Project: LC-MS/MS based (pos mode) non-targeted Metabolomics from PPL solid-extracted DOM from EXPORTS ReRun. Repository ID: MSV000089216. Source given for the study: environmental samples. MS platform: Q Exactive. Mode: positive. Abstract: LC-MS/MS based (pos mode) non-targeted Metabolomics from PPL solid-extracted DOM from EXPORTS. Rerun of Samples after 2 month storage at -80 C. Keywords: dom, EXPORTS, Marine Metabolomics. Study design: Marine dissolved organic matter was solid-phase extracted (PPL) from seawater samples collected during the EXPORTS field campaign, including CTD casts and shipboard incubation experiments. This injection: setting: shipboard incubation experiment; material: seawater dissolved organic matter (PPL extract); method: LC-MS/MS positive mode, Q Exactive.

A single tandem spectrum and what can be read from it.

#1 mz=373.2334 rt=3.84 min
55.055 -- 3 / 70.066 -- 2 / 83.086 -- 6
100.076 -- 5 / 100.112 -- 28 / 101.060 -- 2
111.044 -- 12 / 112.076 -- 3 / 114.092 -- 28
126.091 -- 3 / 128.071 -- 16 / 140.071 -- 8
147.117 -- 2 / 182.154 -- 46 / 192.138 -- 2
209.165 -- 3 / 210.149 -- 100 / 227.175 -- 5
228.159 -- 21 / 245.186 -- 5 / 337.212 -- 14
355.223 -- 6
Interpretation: Ion formula C18H33N2O6+; adduct and structure open. (p = 0.98).
Annotated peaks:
83.086 C6H11+
100.076 C5H10NO+
100.112 C6H14N+
111.044 C6H7O2+
114.092 C6H12NO+
128.071 C6H10NO2+
140.071 C7H10NO2+
182.154 C11H20NO+ loss of C7H13NO5
210.149 C12H20NO2+ loss of C6H13NO4
227.175 C12H23N2O2+ loss of C6H10O4
228.159 C12H22NO3+ loss of C6H11NO3
245.186 C12H25N2O3+ loss of C6H8O3
